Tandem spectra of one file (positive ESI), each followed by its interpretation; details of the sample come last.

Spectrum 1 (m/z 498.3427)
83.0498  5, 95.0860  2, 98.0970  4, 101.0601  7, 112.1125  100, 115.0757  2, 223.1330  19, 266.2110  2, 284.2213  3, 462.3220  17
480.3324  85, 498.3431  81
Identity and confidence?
Likely formula C27H47NO7 ([M+H]+, ion C27H48NO7+). Likely class: Steroids and steroid derivatives. Retention 8.6 min.
Assigned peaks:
- m/z 83.0498 C5H7O+
- m/z 101.0601 C5H9O2+
- m/z 112.1125 C7H14N+
- m/z 223.1330 C13H19O3+
- m/z 462.3220 C27H44NO5+
- m/z 480.3324 C27H46NO6+
- m/z 498.3431 C27H48NO7+ precursor

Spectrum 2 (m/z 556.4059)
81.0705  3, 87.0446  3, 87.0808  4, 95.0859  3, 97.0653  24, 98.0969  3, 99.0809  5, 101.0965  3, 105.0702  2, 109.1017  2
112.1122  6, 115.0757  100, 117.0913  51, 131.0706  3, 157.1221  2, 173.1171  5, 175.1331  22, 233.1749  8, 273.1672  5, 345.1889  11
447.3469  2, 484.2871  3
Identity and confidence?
Likely formula C27H54O10 ([M+NH4]+, ion C27H58NO10+). Retention 8.8 min.
Assigned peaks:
- m/z 97.0653 C6H9O+
- m/z 99.0809 C6H11O+
- m/z 115.0757 C6H11O2+
- m/z 117.0913 C6H13O2+
- m/z 173.1171 C9H17O3+
- m/z 175.1331 C9H19O3+
- m/z 233.1749 C12H25O4+

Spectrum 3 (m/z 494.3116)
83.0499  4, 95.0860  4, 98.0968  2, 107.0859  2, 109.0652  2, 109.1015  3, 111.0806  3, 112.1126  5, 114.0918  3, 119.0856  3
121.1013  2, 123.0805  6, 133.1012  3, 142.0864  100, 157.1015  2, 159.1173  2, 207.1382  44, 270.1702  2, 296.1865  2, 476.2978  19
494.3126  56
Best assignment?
Composition C27H44NO7+; not identified further. Retention 8.8 min.
Assigned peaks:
- m/z 83.0499 C5H7O+
- m/z 112.1126 C7H14N+
- m/z 123.0805 C8H11O+
- m/z 142.0864 C7H12NO2+
- m/z 207.1382 C13H19O2+
- m/z 494.3126 C27H44NO7+ precursor

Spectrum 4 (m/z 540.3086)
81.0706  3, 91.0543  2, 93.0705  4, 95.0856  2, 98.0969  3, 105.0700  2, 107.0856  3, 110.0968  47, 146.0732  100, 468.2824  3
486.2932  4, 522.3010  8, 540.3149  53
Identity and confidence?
Unassigned. Retention 7.6 min.

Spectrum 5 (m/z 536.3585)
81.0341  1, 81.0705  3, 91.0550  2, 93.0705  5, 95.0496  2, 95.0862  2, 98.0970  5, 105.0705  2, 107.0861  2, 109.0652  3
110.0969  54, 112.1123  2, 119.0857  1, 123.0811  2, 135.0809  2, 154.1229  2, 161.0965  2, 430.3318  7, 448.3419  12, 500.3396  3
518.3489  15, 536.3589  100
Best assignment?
Composition C30H50NO7+; not identified further. Retention 7.5 min.
Assigned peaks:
- m/z 81.0705 C6H9+
- m/z 93.0705 C7H9+
- m/z 95.0862 C7H11+
- m/z 98.0970 C6H12N+
- m/z 109.0652 C7H9O+
- m/z 110.0969 C7H12N+
- m/z 430.3318 C27H44NO3+
- m/z 448.3419 C27H46NO4+
- m/z 500.3396 C30H46NO5+
- m/z 518.3489 C30H48NO6+
- m/z 536.3589 C30H50NO7+ precursor

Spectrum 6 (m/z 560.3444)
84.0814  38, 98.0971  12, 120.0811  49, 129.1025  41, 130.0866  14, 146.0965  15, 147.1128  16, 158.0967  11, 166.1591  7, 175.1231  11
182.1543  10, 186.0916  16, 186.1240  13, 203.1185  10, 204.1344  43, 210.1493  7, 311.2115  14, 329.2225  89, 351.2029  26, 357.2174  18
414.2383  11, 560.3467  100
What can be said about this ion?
Composition C29H46N5O6+; not identified further. Retention 7.5 min.
Assigned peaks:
- m/z 84.0814 C5H10N+
- m/z 98.0971 C6H12N+
- m/z 120.0811 C8H10N+
- m/z 129.1025 C6H13N2O+
- m/z 130.0866 C6H12NO2+
- m/z 146.0965 C10H12N+
- m/z 147.1128 C6H15N2O2+
- m/z 158.0967 C11H12N+
- m/z 166.1591 C11H20N+
- m/z 175.1231 C11H15N2+
- m/z 182.1543 C11H20NO+
- m/z 186.0916 C12H12NO+
- m/z 186.1240 C8H16N3O2+
- m/z 203.1185 C12H15N2O+
- m/z 204.1344 C8H18N3O3+
- m/z 210.1493 C12H20NO2+
- m/z 329.2225 C20H29N2O2+
- m/z 351.2029 C17H27N4O4+
- m/z 357.2174 C21H29N2O3+
- m/z 414.2383 C23H32N3O4+
- m/z 560.3467 C29H46N5O6+ precursor

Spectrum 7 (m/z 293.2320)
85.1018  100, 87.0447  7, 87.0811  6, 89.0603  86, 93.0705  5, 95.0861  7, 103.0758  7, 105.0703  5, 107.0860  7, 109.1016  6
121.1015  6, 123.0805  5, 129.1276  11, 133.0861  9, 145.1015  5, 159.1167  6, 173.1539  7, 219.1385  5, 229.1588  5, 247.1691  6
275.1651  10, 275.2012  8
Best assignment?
Likely formula C15H32O5 ([M+H]+, ion C15H33O5+). Likely class: Organooxygen compounds. Retention 8.5 min.
Assigned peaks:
- m/z 85.1018 C6H13+
- m/z 87.0447 C4H7O2+
- m/z 87.0811 C5H11O+
- m/z 89.0603 C4H9O2+
- m/z 93.0705 C7H9+
- m/z 95.0861 C7H11+
- m/z 103.0758 C5H11O2+
- m/z 105.0703 C8H9+
- m/z 107.0860 C8H11+
- m/z 109.1016 C8H13+
- m/z 121.1015 C9H13+
- m/z 123.0805 C8H11O+
- m/z 129.1276 C8H17O+
- m/z 133.0861 C6H13O3+
- m/z 145.1015 C11H13+
- m/z 159.1167 C12H15+
- m/z 173.1539 C10H21O2+

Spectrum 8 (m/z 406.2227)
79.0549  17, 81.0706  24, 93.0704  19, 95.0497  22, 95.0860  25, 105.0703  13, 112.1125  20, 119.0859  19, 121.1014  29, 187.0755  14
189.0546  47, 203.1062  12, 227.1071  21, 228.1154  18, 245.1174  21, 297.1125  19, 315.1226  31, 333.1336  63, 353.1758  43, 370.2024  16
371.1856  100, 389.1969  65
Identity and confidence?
Composition C22H32NO6+; not identified further. Retention 7.5 min.
Assigned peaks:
- m/z 79.0549 C6H7+
- m/z 81.0706 C6H9+
- m/z 93.0704 C7H9+
- m/z 95.0497 C6H7O+
- m/z 95.0860 C7H11+
- m/z 105.0703 C8H9+
- m/z 119.0859 C9H11+
- m/z 121.1014 C9H13+
- m/z 187.0755 C12H11O2+
- m/z 189.0546 C11H9O3+
- m/z 203.1062 C13H15O2+
- m/z 227.1071 C15H15O2+
- m/z 228.1154 C15H16O2+•
- m/z 245.1174 C15H17O3+
- m/z 333.1336 C18H21O6+
- m/z 353.1758 C22H25O4+
- m/z 370.2024 C22H28NO4+
- m/z 371.1856 C22H27O5+
- m/z 389.1969 C22H29O6+

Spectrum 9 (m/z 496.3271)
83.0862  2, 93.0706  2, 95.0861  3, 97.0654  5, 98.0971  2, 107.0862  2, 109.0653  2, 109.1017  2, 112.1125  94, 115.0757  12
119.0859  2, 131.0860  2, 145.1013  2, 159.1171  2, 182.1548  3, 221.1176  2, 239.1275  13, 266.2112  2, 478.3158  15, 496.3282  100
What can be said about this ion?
Best ion formula, uncertain: C27H46NO7+. Retention 8.6 min.
Assigned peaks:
- m/z 97.0654 C6H9O+
- m/z 112.1125 C7H14N+
- m/z 115.0757 C6H11O2+
- m/z 239.1275 C13H19O4+
- m/z 478.3158 C27H44NO6+
- m/z 496.3282 C27H46NO7+ precursor

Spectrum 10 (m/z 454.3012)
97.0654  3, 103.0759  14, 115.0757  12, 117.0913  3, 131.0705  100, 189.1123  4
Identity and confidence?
Best ion formula, uncertain: C21H44NO9+. Retention 7.5 min.
Assigned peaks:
- m/z 103.0759 C5H11O2+
- m/z 115.0757 C6H11O2+
- m/z 131.0705 C6H11O3+

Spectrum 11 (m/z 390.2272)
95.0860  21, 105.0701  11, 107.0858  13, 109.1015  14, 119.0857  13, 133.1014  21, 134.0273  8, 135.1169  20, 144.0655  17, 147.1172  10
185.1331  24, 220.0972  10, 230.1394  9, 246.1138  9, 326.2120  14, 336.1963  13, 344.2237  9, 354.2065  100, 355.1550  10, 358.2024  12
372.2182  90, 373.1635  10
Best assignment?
Composition C22H32NO5+; not identified further. Retention 7.6 min.
Assigned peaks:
- m/z 95.0860 C7H11+
- m/z 105.0701 C8H9+
- m/z 107.0858 C8H11+
- m/z 109.1015 C8H13+
- m/z 119.0857 C9H11+
- m/z 133.1014 C10H13+
- m/z 135.1169 C10H15+
- m/z 144.0655 C6H10NO3+
- m/z 147.1172 C11H15+
- m/z 185.1331 C14H17+
- m/z 220.0972 C12H14NO3+
- m/z 230.1394 C11H20NO4+
- m/z 246.1138 C14H16NO3+
- m/z 326.2120 C21H28NO2+
- m/z 336.1963 C22H26NO2+
- m/z 344.2237 C21H30NO3+
- m/z 354.2065 C22H28NO3+
- m/z 358.2024 C21H28NO4+
- m/z 372.2182 C22H30NO4+

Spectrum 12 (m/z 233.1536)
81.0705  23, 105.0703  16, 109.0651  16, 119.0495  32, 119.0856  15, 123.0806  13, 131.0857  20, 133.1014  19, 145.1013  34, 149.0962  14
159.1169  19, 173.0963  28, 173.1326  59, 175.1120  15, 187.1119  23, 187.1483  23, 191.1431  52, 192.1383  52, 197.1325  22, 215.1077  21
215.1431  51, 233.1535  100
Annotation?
Composition C15H21O2+; not identified further. Retention 8.2 min.
Assigned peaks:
- m/z 81.0705 C6H9+
- m/z 105.0703 C8H9+
- m/z 109.0651 C7H9O+
- m/z 119.0495 C8H7O+
- m/z 119.0856 C9H11+
- m/z 123.0806 C8H11O+
- m/z 131.0857 C10H11+
- m/z 133.1014 C10H13+
- m/z 145.1013 C11H13+
- m/z 149.0962 C10H13O+
- m/z 159.1169 C12H15+
- m/z 173.0963 C12H13O+
- m/z 173.1326 C13H17+
- m/z 175.1120 C12H15O+
- m/z 187.1119 C13H15O+
- m/z 187.1483 C14H19+
- m/z 191.1431 C13H19O+
- m/z 197.1325 C15H17+
- m/z 215.1431 C15H19O+
- m/z 233.1535 C15H21O2+ precursor

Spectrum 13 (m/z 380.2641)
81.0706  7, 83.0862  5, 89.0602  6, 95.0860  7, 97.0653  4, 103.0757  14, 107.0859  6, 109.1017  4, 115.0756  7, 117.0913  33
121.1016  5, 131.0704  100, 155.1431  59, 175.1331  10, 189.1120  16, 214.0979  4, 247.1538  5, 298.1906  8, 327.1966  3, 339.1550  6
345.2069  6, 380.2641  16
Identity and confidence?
Likely formula C18H34O7 ([M+NH4]+, ion C18H38NO7+). Retention 9.0 min.
Assigned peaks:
- m/z 81.0706 C6H9+
- m/z 83.0862 C6H11+
- m/z 89.0602 C4H9O2+
- m/z 95.0860 C7H11+
- m/z 97.0653 C6H9O+
- m/z 103.0757 C5H11O2+
- m/z 107.0859 C8H11+
- m/z 115.0756 C6H11O2+
- m/z 117.0913 C6H13O2+
- m/z 121.1016 C9H13+
- m/z 131.0704 C6H11O3+
- m/z 155.1431 C10H19O+
- m/z 175.1331 C9H19O3+
- m/z 189.1120 C9H17O4+
- m/z 247.1538 C12H23O5+
- m/z 380.2641 C18H38NO7+ precursor

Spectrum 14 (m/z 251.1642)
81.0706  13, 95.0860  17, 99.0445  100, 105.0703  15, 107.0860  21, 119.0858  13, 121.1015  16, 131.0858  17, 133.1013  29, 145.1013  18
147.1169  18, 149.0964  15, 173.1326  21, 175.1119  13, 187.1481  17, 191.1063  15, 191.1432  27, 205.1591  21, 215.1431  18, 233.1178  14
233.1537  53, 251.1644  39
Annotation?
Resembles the [M+H]+ spectrum of Damsin (C=C1C(=O)OC2C1CCC(C)C1CCC(=O)C12C, m/z 249.1485); the precursor differs by +H2. Likely C15H22O3, observed as [M+H]+. The link is tentative. Retention 8.1 min.
Assigned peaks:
- m/z 81.0706 C6H9+
- m/z 95.0860 C7H11+
- m/z 105.0703 C8H9+
- m/z 107.0860 C8H11+
- m/z 119.0858 C9H11+
- m/z 121.1015 C9H13+
- m/z 131.0858 C10H11+
- m/z 133.1013 C10H13+
- m/z 145.1013 C11H13+
- m/z 147.1169 C11H15+
- m/z 149.0964 C10H13O+
- m/z 173.1326 C13H17+
- m/z 175.1119 C12H15O+
- m/z 187.1481 C14H19+
- m/z 191.1063 C12H15O2+
- m/z 191.1432 C13H19O+
- m/z 205.1591 C14H21O+
- m/z 215.1431 C15H19O+
- m/z 233.1537 C15H21O2+
- m/z 251.1644 C15H23O3+ precursor

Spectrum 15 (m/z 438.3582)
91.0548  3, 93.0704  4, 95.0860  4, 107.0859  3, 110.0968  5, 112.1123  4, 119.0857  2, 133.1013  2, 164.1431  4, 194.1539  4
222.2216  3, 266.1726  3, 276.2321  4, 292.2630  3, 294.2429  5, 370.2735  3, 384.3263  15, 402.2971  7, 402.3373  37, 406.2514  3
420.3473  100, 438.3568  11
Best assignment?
Likely formula C26H47NO4 ([M+H]+, ion C26H48NO4+). Retention 8.4 min.
Chance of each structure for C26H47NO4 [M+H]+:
- CCCCCC(O)C=CC=C(CCCO)CCCCC1NC(C)CCCC1CC(=O)O (in silico) 0.10
- CCCCCC(O)C=CC=C(CCCCC1NC(C)CCCC1CC=O)CC(O)CO (in silico) 0.03
- something else 0.87
Assigned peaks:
- m/z 95.0860 C7H11+
- m/z 110.0968 C7H12N+
- m/z 112.1123 C7H14N+
- m/z 164.1431 C11H18N+
- m/z 194.1539 C12H20NO+
- m/z 276.2321 C18H30NO+
- m/z 294.2429 C18H32NO2+
- m/z 384.3263 C26H42NO+
- m/z 402.3373 C26H44NO2+
- m/z 420.3473 C26H46NO3+
- m/z 438.3568 C26H48NO4+ precursor

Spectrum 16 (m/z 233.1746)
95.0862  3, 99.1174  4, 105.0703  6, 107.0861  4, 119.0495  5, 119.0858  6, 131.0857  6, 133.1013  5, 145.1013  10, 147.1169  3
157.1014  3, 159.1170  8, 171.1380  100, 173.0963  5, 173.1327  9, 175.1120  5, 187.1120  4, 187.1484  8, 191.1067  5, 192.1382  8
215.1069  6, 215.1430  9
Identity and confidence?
Likely formula C12H24O4 ([M+H]+, ion C12H25O4+). Retention 8.5 min.
Assigned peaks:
- m/z 105.0703 C8H9+
- m/z 119.0858 C9H11+
- m/z 131.0857 C10H11+
- m/z 133.1013 C10H13+
- m/z 145.1013 C11H13+
- m/z 171.1380 C10H19O2+

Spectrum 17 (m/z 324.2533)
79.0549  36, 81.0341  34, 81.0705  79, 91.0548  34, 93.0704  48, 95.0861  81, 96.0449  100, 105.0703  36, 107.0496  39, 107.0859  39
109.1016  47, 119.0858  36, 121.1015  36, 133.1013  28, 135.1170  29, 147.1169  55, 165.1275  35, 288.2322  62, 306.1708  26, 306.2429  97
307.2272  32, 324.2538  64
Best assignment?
Composition C19H34NO3+; not identified further. Retention 7.8 min.
Assigned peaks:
- m/z 79.0549 C6H7+
- m/z 81.0341 C5H5O+
- m/z 81.0705 C6H9+
- m/z 91.0548 C7H7+
- m/z 93.0704 C7H9+
- m/z 95.0861 C7H11+
- m/z 96.0449 C5H6NO+
- m/z 105.0703 C8H9+
- m/z 107.0496 C7H7O+
- m/z 107.0859 C8H11+
- m/z 109.1016 C8H13+
- m/z 119.0858 C9H11+
- m/z 121.1015 C9H13+
- m/z 133.1013 C10H13+
- m/z 135.1170 C10H15+
- m/z 147.1169 C11H15+
- m/z 165.1275 C11H17O+
- m/z 288.2322 C19H30NO+
- m/z 306.2429 C19H32NO2+
- m/z 307.2272 C19H31O3+
- m/z 324.2538 C19H34NO3+ precursor

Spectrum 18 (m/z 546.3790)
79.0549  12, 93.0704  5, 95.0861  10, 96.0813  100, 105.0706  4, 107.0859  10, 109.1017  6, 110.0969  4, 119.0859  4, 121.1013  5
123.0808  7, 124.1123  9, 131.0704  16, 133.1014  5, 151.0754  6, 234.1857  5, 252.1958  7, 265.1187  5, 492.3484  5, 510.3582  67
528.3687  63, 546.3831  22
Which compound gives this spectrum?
Composition C32H52NO6+; not identified further. Retention 8.5 min.
Assigned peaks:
- m/z 79.0549 C6H7+
- m/z 93.0704 C7H9+
- m/z 95.0861 C7H11+
- m/z 96.0813 C6H10N+
- m/z 105.0706 C8H9+
- m/z 107.0859 C8H11+
- m/z 109.1017 C8H13+
- m/z 119.0859 C9H11+
- m/z 121.1013 C9H13+
- m/z 123.0808 C8H11O+
- m/z 124.1123 C8H14N+
- m/z 131.0704 C6H11O3+
- m/z 133.1014 C10H13+
- m/z 151.0754 C9H11O2+
- m/z 234.1857 C15H24NO+
- m/z 252.1958 C15H26NO2+
- m/z 492.3484 C32H46NO3+
- m/z 510.3582 C32H48NO4+
- m/z 528.3687 C32H50NO5+
- m/z 546.3831 C32H52NO6+ precursor

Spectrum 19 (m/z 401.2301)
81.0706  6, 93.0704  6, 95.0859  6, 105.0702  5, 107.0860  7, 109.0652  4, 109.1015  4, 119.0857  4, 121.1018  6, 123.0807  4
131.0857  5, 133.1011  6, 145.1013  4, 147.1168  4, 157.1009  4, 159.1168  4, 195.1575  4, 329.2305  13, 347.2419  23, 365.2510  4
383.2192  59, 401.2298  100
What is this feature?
Likely formula C22H34O5 ([M+Na]+, ion C22H34NaO5+). Retention 8.9 min.
Assigned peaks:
- m/z 81.0706 C6H9+
- m/z 93.0704 C7H9+
- m/z 95.0859 C7H11+
- m/z 105.0702 C8H9+
- m/z 107.0860 C8H11+
- m/z 109.0652 C7H9O+
- m/z 109.1015 C8H13+
- m/z 119.0857 C9H11+
- m/z 121.1018 C9H13+
- m/z 123.0807 C8H11O+
- m/z 131.0857 C10H11+
- m/z 133.1011 C10H13+
- m/z 145.1013 C11H13+
- m/z 147.1168 C11H15+
- m/z 157.1009 C12H13+
- m/z 159.1168 C12H15+
- m/z 383.2192 C22H32NaO4+
- m/z 401.2298 C22H34NaO5+ precursor

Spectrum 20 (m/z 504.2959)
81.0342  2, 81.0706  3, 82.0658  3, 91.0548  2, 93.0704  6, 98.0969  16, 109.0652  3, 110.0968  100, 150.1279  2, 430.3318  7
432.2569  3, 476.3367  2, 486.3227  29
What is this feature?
Composition C28H42NO7+; not identified further. This ion alone may not settle the call. Retention 7.4 min.
Assigned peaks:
- m/z 93.0704 C7H9+
- m/z 98.0969 C6H12N+
- m/z 110.0968 C7H12N+

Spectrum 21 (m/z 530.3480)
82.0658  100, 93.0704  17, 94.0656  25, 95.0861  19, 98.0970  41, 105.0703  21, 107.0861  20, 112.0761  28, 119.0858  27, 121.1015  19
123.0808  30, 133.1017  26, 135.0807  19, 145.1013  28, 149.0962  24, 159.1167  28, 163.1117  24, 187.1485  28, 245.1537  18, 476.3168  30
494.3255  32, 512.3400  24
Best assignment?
Composition C31H48NO6+; not identified further. Retention 8.8 min.
Assigned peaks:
- m/z 82.0658 C5H8N+
- m/z 93.0704 C7H9+
- m/z 94.0656 C6H8N+
- m/z 95.0861 C7H11+
- m/z 98.0970 C6H12N+
- m/z 105.0703 C8H9+
- m/z 107.0861 C8H11+
- m/z 112.0761 C6H10NO+
- m/z 119.0858 C9H11+
- m/z 121.1015 C9H13+
- m/z 123.0808 C8H11O+
- m/z 133.1017 C10H13+
- m/z 135.0807 C9H11O+
- m/z 145.1013 C11H13+
- m/z 149.0962 C10H13O+
- m/z 159.1167 C12H15+
- m/z 163.1117 C11H15O+
- m/z 187.1485 C14H19+
- m/z 245.1537 C16H21O2+
- m/z 476.3168 C31H42NO3+
- m/z 512.3400 C31H46NO5+

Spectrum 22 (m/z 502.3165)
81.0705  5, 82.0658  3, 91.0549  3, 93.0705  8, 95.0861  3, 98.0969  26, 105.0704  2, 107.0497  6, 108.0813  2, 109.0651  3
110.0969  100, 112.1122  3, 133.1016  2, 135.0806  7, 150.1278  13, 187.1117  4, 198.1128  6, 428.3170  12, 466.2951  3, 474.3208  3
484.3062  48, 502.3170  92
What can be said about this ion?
Composition C29H44NO6+; not identified further. Retention 8.6 min.
Assigned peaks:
- m/z 81.0705 C6H9+
- m/z 93.0705 C7H9+
- m/z 98.0969 C6H12N+
- m/z 107.0497 C7H7O+
- m/z 110.0969 C7H12N+
- m/z 135.0806 C9H11O+
- m/z 150.1278 C10H16N+
- m/z 198.1128 C10H16NO3+
- m/z 428.3170 C27H42NO3+
- m/z 484.3062 C29H42NO5+
- m/z 502.3170 C29H44NO6+ precursor

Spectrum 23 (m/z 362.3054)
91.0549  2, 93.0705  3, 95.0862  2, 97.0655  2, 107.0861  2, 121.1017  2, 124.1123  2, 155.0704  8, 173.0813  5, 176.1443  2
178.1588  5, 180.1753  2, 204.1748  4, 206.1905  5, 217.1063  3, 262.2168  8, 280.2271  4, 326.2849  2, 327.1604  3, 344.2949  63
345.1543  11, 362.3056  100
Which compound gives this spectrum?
Composition C23H40NO2+; not identified further. Retention 7.6 min.
Assigned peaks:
- m/z 93.0705 C7H9+
- m/z 178.1588 C12H20N+
- m/z 204.1748 C14H22N+
- m/z 206.1905 C14H24N+
- m/z 262.2168 C17H28NO+
- m/z 280.2271 C17H30NO2+
- m/z 344.2949 C23H38NO+
- m/z 362.3056 C23H40NO2+ precursor

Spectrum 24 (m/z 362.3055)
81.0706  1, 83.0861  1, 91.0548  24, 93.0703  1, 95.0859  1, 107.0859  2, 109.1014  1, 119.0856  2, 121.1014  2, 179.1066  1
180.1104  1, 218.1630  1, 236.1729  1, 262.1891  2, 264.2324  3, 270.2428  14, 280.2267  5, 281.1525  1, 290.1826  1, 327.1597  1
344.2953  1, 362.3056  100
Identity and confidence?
Composition C23H40NO2+; not identified further. Retention 8.6 min.
Assigned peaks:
- m/z 81.0706 C6H9+
- m/z 91.0548 C7H7+
- m/z 93.0703 C7H9+
- m/z 95.0859 C7H11+
- m/z 107.0859 C8H11+
- m/z 109.1014 C8H13+
- m/z 119.0856 C9H11+
- m/z 121.1014 C9H13+
- m/z 179.1066 C11H15O2+
- m/z 264.2324 C17H30NO+
- m/z 270.2428 C16H32NO2+
- m/z 280.2267 C17H30NO2+
- m/z 344.2953 C23H38NO+
- m/z 362.3056 C23H40NO2+ precursor

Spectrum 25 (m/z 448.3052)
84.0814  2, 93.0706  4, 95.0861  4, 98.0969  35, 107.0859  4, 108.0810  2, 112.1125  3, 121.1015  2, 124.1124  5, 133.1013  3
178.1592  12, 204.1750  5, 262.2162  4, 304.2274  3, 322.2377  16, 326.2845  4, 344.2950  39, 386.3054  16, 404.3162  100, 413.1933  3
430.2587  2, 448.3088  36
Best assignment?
Composition C26H42NO5+; not identified further. Retention 8.0 min.
Assigned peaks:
- m/z 98.0969 C6H12N+
- m/z 124.1124 C8H14N+
- m/z 178.1592 C12H20N+
- m/z 204.1750 C14H22N+
- m/z 262.2162 C17H28NO+
- m/z 322.2377 C19H32NO3+
- m/z 344.2950 C23H38NO+
- m/z 386.3054 C25H40NO2+
- m/z 404.3162 C25H42NO3+
- m/z 448.3088 C26H42NO5+ precursor

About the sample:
Source given for the study: environmental samples
MS platform: Q Exactive
Study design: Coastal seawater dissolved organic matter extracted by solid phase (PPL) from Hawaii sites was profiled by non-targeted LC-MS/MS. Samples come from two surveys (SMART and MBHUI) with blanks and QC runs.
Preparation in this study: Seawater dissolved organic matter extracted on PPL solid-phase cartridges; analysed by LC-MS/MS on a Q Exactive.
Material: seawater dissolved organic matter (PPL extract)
Extract: PPL solid phase extraction
Setting: coastal survey (SMART)
Data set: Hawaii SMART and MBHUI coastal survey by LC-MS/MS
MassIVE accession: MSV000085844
